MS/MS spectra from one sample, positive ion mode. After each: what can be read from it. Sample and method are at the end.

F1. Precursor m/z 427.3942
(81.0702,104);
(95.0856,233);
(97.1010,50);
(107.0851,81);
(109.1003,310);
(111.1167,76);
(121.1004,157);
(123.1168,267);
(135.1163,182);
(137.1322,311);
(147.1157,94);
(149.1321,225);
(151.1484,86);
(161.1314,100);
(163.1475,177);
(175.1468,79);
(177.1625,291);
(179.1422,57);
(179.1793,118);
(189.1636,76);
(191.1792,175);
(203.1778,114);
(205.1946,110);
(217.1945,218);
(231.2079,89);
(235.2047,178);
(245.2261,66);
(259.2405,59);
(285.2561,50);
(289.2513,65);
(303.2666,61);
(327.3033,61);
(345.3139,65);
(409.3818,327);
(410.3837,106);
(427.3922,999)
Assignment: Composition C30H51O+; not identified further. Class: Prenol lipids. Confidence 1.00. Retention 893 s.
Annotated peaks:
m/z 427.3922 C30H51O+ precursor
m/z 409.3818 C30H49+ (loss of H2O)
m/z 345.3139 C24H41O+ (loss of C6H10)
m/z 327.3033 C24H39+
m/z 303.2666 C21H35O+
m/z 289.2513 C20H33O+
m/z 285.2561 C21H33+
m/z 259.2405 C19H31+
m/z 245.2261 C18H29+
m/z 235.2047 C16H27O+
m/z 217.1945 C16H25+
m/z 205.1946 C15H25+
m/z 189.1636 C14H21+
m/z 179.1793 C13H23+
m/z 179.1422 C12H19O+
m/z 177.1625 C13H21+
m/z 161.1314 C12H17+
m/z 151.1484 C11H19+
m/z 147.1157 C11H15+
m/z 111.1167 C8H15+
m/z 109.1003 C8H13+
m/z 107.0851 C8H11+
m/z 97.1010 C7H13+
m/z 95.0856 C7H11+
m/z 81.0702 C6H9+

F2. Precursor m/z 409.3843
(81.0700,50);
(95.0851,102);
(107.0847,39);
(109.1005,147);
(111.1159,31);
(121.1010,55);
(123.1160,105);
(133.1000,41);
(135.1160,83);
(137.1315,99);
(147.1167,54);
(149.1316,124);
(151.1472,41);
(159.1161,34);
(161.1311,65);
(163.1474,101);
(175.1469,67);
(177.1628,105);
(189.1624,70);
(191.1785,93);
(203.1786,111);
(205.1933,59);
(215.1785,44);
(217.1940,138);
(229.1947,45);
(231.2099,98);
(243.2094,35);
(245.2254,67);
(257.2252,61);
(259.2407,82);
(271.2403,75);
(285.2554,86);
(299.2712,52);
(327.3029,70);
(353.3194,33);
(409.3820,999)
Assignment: Composition C30H49+; not identified further. Confidence 1.00. Retention 885 s.
Annotated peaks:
m/z 409.3820 C30H49+ precursor
m/z 353.3194 C26H41+ (loss of C4H8)
m/z 327.3029 C24H39+ (loss of C6H10)
m/z 299.2712 C22H35+
m/z 271.2403 C20H31+
m/z 259.2407 C19H31+
m/z 257.2252 C19H29+
m/z 245.2254 C18H29+
m/z 243.2094 C18H27+
m/z 231.2099 C17H27+
m/z 229.1947 C17H25+
m/z 217.1940 C16H25+
m/z 215.1785 C16H23+
m/z 203.1786 C15H23+
m/z 177.1628 C13H21+
m/z 175.1469 C13H19+
m/z 159.1161 C12H15+
m/z 151.1472 C11H19+
m/z 147.1167 C11H15+
m/z 133.1000 C10H13+
m/z 111.1159 C8H15+
m/z 109.1005 C8H13+
m/z 107.0847 C8H11+
m/z 95.0851 C7H11+
m/z 81.0700 C6H9+

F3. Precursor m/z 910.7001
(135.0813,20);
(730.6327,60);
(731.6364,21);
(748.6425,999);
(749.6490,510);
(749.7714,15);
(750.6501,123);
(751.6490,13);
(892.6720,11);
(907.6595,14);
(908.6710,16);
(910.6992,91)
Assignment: Not annotated. Retention 906 s.

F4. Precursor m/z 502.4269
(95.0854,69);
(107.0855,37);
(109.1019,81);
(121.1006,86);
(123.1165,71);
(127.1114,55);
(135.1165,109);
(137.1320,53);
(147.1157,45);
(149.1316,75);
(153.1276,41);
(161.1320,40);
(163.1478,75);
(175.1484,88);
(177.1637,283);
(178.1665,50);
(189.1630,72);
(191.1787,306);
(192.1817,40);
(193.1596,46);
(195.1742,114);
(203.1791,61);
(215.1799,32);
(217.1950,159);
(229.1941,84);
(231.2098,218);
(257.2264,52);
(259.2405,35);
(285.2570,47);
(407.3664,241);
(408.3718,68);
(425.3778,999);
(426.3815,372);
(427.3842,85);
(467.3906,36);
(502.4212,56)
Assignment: Ion C32H56NO3+, likely [M+NH4]+ of C32H52O3; structure open. Confidence 0.96. Retention 911 s.
Annotated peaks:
m/z 502.4212 C32H56NO3+ precursor
m/z 425.3778 C30H49O+ (loss of C2H7NO2)
m/z 407.3664 C30H47+ (loss of C2H9NO3)
m/z 285.2570 C21H33+
m/z 257.2264 C19H29+
m/z 231.2098 C17H27+
m/z 229.1941 C17H25+
m/z 217.1950 C16H25+
m/z 203.1791 C15H23+
m/z 195.1742 C13H23O+
m/z 189.1630 C14H21+
m/z 177.1637 C13H21+
m/z 175.1484 C13H19+
m/z 161.1320 C12H17+
m/z 153.1276 C10H17O+
m/z 147.1157 C11H15+
m/z 127.1114 C8H15O+
m/z 109.1019 C8H13+
m/z 95.0854 C7H11+

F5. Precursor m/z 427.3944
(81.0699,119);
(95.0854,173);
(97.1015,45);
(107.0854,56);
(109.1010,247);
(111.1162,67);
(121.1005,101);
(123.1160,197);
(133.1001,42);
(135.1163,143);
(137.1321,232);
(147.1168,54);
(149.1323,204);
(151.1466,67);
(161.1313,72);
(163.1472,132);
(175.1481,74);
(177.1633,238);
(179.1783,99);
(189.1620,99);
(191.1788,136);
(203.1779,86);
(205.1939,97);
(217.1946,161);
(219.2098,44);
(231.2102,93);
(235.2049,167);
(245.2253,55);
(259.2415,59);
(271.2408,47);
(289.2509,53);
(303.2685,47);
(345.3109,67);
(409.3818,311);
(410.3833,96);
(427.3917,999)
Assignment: Composition C30H51O+; not identified further. Class: Prenol lipids. Confidence 1.00. Retention 894 s.
Annotated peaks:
m/z 427.3917 C30H51O+ precursor
m/z 409.3818 C30H49+ (loss of H2O)
m/z 303.2685 C21H35O+
m/z 289.2509 C20H33O+
m/z 271.2408 C20H31+
m/z 259.2415 C19H31+
m/z 245.2253 C18H29+
m/z 235.2049 C16H27O+
m/z 231.2102 C17H27+
m/z 219.2098 C16H27+
m/z 217.1946 C16H25+
m/z 205.1939 C15H25+
m/z 179.1783 C13H23+
m/z 177.1633 C13H21+
m/z 175.1481 C13H19+
m/z 161.1313 C12H17+
m/z 147.1168 C11H15+
m/z 133.1001 C10H13+
m/z 111.1162 C8H15+
m/z 109.1010 C8H13+
m/z 107.0854 C8H11+
m/z 97.1015 C7H13+
m/z 95.0854 C7H11+
m/z 81.0699 C6H9+

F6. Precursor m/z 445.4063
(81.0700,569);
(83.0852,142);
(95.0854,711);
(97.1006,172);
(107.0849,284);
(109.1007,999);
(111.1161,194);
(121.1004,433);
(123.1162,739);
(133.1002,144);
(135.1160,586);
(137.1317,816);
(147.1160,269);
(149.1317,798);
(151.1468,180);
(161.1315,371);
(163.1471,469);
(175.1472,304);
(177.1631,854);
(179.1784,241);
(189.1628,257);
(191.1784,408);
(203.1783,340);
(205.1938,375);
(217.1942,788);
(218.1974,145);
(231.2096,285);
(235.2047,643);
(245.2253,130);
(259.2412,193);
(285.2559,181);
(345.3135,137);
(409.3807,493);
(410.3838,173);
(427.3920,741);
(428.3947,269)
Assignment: Composition C30H53O2+; not identified further. Class: Prenol lipids. Confidence 1.00. Retention 884 s.
Annotated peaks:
m/z 427.3920 C30H51O+ (loss of H2O)
m/z 409.3807 C30H49+ (loss of 2 H2O)
m/z 345.3135 C24H41O+
m/z 285.2559 C21H33+
m/z 259.2412 C19H31+
m/z 245.2253 C18H29+
m/z 235.2047 C16H27O+
m/z 231.2096 C17H27+
m/z 217.1942 C16H25+
m/z 205.1938 C15H25+
m/z 203.1783 C15H23+
m/z 189.1628 C14H21+
m/z 179.1784 C13H23+
m/z 177.1631 C13H21+
m/z 175.1472 C13H19+
m/z 161.1315 C12H17+
m/z 147.1160 C11H15+
m/z 133.1002 C10H13+
m/z 111.1161 C8H15+
m/z 109.1007 C8H13+
m/z 107.0849 C8H11+
m/z 97.1006 C7H13+
m/z 95.0854 C7H11+
m/z 83.0852 C6H11+
m/z 81.0700 C6H9+

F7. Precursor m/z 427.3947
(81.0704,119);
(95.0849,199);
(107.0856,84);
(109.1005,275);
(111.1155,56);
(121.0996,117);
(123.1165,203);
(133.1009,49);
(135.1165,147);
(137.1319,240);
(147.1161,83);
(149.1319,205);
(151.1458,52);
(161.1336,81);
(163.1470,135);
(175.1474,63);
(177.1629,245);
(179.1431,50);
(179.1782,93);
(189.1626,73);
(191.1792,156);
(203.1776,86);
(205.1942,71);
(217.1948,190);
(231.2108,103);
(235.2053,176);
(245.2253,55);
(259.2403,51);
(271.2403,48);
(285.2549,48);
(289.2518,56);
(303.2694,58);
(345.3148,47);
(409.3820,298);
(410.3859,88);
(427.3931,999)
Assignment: Composition C30H51O+; not identified further. Confidence 1.00. Retention 895 s.
Annotated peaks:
m/z 427.3931 C30H51O+ precursor
m/z 409.3820 C30H49+ (loss of H2O)
m/z 345.3148 C24H41O+ (loss of C6H10)
m/z 303.2694 C21H35O+
m/z 289.2518 C20H33O+
m/z 271.2403 C20H31+
m/z 259.2403 C19H31+
m/z 245.2253 C18H29+
m/z 235.2053 C16H27O+
m/z 231.2108 C17H27+
m/z 217.1948 C16H25+
m/z 205.1942 C15H25+
m/z 189.1626 C14H21+
m/z 179.1782 C13H23+
m/z 179.1431 C12H19O+
m/z 177.1629 C13H21+
m/z 175.1474 C13H19+
m/z 147.1161 C11H15+
m/z 133.1009 C10H13+
m/z 109.1005 C8H13+
m/z 107.0856 C8H11+
m/z 95.0849 C7H11+
m/z 81.0704 C6H9+

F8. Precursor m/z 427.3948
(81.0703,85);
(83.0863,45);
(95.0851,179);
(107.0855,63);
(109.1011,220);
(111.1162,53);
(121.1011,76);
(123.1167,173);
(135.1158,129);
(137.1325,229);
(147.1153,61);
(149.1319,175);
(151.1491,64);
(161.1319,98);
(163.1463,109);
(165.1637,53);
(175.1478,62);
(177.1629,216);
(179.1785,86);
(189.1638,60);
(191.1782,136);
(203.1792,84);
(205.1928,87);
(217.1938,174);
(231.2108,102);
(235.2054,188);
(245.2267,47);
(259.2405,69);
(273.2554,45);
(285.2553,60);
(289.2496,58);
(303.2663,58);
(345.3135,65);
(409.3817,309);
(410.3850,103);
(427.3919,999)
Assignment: Composition C30H51O+; not identified further. Class: Prenol lipids. Confidence 1.00. Retention 895 s.
Annotated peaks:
m/z 427.3919 C30H51O+ precursor
m/z 409.3817 C30H49+ (loss of H2O)
m/z 345.3135 C24H41O+ (loss of C6H10)
m/z 303.2663 C21H35O+
m/z 259.2405 C19H31+
m/z 245.2267 C18H29+
m/z 235.2054 C16H27O+
m/z 231.2108 C17H27+
m/z 217.1938 C16H25+
m/z 203.1792 C15H23+
m/z 189.1638 C14H21+
m/z 179.1785 C13H23+
m/z 177.1629 C13H21+
m/z 175.1478 C13H19+
m/z 165.1637 C12H21+
m/z 161.1319 C12H17+
m/z 111.1162 C8H15+
m/z 109.1011 C8H13+
m/z 107.0855 C8H11+
m/z 95.0851 C7H11+
m/z 83.0863 C6H11+
m/z 81.0703 C6H9+

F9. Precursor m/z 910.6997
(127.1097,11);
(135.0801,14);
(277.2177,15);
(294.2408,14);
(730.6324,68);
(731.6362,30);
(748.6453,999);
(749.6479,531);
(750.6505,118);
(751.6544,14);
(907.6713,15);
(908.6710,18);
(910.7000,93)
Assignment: Unassigned. Retention 908 s.

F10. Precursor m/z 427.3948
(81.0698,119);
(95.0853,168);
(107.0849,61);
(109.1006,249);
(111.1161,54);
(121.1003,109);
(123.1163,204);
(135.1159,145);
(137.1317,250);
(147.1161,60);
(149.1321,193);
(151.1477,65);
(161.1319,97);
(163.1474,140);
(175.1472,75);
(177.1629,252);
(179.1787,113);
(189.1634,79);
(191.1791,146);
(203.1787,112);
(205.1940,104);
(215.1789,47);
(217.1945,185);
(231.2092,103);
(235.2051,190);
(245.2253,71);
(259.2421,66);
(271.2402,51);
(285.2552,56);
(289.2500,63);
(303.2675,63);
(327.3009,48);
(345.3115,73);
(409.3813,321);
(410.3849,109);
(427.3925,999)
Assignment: Composition C30H51O+; not identified further. Confidence 1.00. Retention 892 s.
Annotated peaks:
m/z 427.3925 C30H51O+ precursor
m/z 409.3813 C30H49+ (loss of H2O)
m/z 303.2675 C21H35O+
m/z 271.2402 C20H31+
m/z 259.2421 C19H31+
m/z 245.2253 C18H29+
m/z 235.2051 C16H27O+
m/z 231.2092 C17H27+
m/z 217.1945 C16H25+
m/z 215.1789 C16H23+
m/z 205.1940 C15H25+
m/z 203.1787 C15H23+
m/z 189.1634 C14H21+
m/z 179.1787 C13H23+
m/z 177.1629 C13H21+
m/z 175.1472 C13H19+
m/z 161.1319 C12H17+
m/z 151.1477 C11H19+
m/z 147.1161 C11H15+
m/z 111.1161 C8H15+
m/z 109.1006 C8H13+
m/z 107.0849 C8H11+
m/z 95.0853 C7H11+
m/z 81.0698 C6H9+

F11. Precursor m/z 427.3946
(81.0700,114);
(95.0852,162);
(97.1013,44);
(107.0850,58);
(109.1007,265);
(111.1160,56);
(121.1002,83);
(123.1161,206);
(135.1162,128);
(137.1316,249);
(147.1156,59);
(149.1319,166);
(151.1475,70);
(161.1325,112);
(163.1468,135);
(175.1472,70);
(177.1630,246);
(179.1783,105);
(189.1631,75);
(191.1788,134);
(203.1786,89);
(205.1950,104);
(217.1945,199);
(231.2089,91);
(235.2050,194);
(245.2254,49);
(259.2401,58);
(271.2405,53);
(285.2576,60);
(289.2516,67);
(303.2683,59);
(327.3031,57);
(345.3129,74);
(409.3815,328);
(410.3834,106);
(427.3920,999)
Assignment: Composition C30H51O+; not identified further. Confidence 1.00. Retention 892 s.
Annotated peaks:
m/z 427.3920 C30H51O+ precursor
m/z 409.3815 C30H49+ (loss of H2O)
m/z 345.3129 C24H41O+ (loss of C6H10)
m/z 327.3031 C24H39+
m/z 303.2683 C21H35O+
m/z 289.2516 C20H33O+
m/z 285.2576 C21H33+
m/z 271.2405 C20H31+
m/z 245.2254 C18H29+
m/z 235.2050 C16H27O+
m/z 217.1945 C16H25+
m/z 205.1950 C15H25+
m/z 203.1786 C15H23+
m/z 189.1631 C14H21+
m/z 179.1783 C13H23+
m/z 177.1630 C13H21+
m/z 175.1472 C13H19+
m/z 161.1325 C12H17+
m/z 151.1475 C11H19+
m/z 111.1160 C8H15+
m/z 109.1007 C8H13+
m/z 107.0850 C8H11+
m/z 97.1013 C7H13+
m/z 95.0852 C7H11+
m/z 81.0700 C6H9+

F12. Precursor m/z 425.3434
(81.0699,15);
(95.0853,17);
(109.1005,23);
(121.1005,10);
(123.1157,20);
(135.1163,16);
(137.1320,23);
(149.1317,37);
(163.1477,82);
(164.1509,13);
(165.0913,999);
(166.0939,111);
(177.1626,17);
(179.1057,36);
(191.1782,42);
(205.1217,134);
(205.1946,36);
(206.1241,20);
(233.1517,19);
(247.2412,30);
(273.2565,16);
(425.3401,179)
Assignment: Composition C29H45O2+; not identified further. Class: Prenol lipids. Confidence 0.99. Retention 878 s.
Annotated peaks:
m/z 425.3401 C29H45O2+ precursor
m/z 205.1217 C13H17O2+
m/z 165.0913 C10H13O2+

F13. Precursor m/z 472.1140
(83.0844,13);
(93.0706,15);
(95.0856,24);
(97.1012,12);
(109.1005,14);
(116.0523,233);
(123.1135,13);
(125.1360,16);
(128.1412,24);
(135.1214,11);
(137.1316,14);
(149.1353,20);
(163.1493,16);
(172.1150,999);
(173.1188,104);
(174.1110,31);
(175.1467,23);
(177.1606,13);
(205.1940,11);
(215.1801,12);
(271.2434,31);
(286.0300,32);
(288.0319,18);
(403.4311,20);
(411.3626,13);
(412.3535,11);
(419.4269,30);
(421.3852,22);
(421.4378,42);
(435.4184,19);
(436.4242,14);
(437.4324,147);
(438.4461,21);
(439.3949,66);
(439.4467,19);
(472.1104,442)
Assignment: Not annotated. Retention 872 s.

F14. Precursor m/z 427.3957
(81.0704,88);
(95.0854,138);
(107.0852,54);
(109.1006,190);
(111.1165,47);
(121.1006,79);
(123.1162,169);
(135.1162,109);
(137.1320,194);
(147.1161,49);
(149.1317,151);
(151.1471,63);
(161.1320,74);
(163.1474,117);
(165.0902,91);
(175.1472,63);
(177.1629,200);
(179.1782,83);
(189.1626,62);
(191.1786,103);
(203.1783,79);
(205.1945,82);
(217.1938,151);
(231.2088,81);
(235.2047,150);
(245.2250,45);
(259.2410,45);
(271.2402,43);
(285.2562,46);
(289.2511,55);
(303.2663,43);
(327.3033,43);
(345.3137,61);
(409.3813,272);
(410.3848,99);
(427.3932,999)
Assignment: Composition C30H51O+; not identified further. Confidence 1.00. Retention 883 s.
Annotated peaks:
m/z 427.3932 C30H51O+ precursor
m/z 409.3813 C30H49+ (loss of H2O)
m/z 345.3137 C24H41O+ (loss of C6H10)
m/z 327.3033 C24H39+
m/z 303.2663 C21H35O+
m/z 289.2511 C20H33O+
m/z 285.2562 C21H33+
m/z 271.2402 C20H31+
m/z 259.2410 C19H31+
m/z 245.2250 C18H29+
m/z 235.2047 C16H27O+
m/z 217.1938 C16H25+
m/z 205.1945 C15H25+
m/z 203.1783 C15H23+
m/z 189.1626 C14H21+
m/z 179.1782 C13H23+
m/z 177.1629 C13H21+
m/z 175.1472 C13H19+
m/z 161.1320 C12H17+
m/z 151.1471 C11H19+
m/z 147.1161 C11H15+
m/z 111.1165 C8H15+
m/z 109.1006 C8H13+
m/z 107.0852 C8H11+
m/z 95.0854 C7H11+
m/z 81.0704 C6H9+

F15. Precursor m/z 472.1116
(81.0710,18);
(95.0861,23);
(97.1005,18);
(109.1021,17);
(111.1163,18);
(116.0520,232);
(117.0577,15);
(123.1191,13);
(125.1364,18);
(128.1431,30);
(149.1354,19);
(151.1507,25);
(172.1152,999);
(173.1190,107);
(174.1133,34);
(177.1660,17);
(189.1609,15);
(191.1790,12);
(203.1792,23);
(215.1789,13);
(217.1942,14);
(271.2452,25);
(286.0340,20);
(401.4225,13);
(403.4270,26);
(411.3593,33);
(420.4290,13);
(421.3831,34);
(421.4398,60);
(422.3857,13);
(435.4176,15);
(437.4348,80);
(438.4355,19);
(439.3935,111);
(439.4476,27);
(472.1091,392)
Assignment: Not annotated. Retention 872 s.

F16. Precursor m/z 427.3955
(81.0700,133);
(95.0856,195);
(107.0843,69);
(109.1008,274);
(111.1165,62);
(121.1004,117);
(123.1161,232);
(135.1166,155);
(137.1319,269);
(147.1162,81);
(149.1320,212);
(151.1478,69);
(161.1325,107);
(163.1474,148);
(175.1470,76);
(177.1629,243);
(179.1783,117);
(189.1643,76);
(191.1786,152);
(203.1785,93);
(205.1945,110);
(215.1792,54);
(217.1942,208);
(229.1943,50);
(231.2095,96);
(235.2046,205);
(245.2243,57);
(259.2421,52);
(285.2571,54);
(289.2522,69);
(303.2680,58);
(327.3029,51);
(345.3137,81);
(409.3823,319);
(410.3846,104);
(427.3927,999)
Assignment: Composition C30H51O+; not identified further. Class: Prenol lipids. Confidence 1.00. Retention 891 s.
Annotated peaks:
m/z 427.3927 C30H51O+ precursor
m/z 409.3823 C30H49+ (loss of H2O)
m/z 345.3137 C24H41O+ (loss of C6H10)
m/z 327.3029 C24H39+
m/z 303.2680 C21H35O+
m/z 289.2522 C20H33O+
m/z 285.2571 C21H33+
m/z 259.2421 C19H31+
m/z 235.2046 C16H27O+
m/z 231.2095 C17H27+
m/z 229.1943 C17H25+
m/z 217.1942 C16H25+
m/z 215.1792 C16H23+
m/z 205.1945 C15H25+
m/z 203.1785 C15H23+
m/z 189.1643 C14H21+
m/z 179.1783 C13H23+
m/z 177.1629 C13H21+
m/z 175.1470 C13H19+
m/z 161.1325 C12H17+
m/z 151.1478 C11H19+
m/z 147.1162 C11H15+
m/z 111.1165 C8H15+
m/z 109.1008 C8H13+
m/z 95.0856 C7H11+
m/z 81.0700 C6H9+

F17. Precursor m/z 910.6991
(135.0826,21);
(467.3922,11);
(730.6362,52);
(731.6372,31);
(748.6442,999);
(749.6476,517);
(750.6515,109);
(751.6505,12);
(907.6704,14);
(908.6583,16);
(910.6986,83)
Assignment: Not annotated. Retention 905 s.

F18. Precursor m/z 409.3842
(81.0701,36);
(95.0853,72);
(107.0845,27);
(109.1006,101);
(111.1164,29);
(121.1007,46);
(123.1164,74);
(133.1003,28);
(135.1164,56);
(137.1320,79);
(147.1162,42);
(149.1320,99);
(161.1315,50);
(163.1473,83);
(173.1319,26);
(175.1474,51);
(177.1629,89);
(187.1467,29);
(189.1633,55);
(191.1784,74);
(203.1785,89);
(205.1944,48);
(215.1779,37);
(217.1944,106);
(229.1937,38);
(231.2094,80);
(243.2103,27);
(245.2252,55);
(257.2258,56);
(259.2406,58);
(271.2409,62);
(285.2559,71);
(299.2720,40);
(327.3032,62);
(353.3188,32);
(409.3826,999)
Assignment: Composition C30H49+; not identified further. Confidence 1.00. Retention 885 s.
Annotated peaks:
m/z 409.3826 C30H49+ precursor
m/z 353.3188 C26H41+ (loss of C4H8)
m/z 327.3032 C24H39+ (loss of C6H10)
m/z 299.2720 C22H35+
m/z 285.2559 C21H33+
m/z 271.2409 C20H31+
m/z 259.2406 C19H31+
m/z 257.2258 C19H29+
m/z 245.2252 C18H29+
m/z 243.2103 C18H27+
m/z 231.2094 C17H27+
m/z 229.1937 C17H25+
m/z 217.1944 C16H25+
m/z 215.1779 C16H23+
m/z 205.1944 C15H25+
m/z 203.1785 C15H23+
m/z 189.1633 C14H21+
m/z 177.1629 C13H21+
m/z 175.1474 C13H19+
m/z 173.1319 C13H17+
m/z 161.1315 C12H17+
m/z 147.1162 C11H15+
m/z 133.1003 C10H13+
m/z 111.1164 C8H15+
m/z 109.1006 C8H13+
m/z 107.0845 C8H11+
m/z 95.0853 C7H11+
m/z 81.0701 C6H9+

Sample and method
Source given for the study: eudicotyledons
MS platform: Maxis II q-TOF
Preparation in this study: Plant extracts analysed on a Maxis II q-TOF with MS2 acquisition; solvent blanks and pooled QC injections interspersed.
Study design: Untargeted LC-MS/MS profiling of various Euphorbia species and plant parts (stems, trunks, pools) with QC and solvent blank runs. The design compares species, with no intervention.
Data set: Various plant parts
Repository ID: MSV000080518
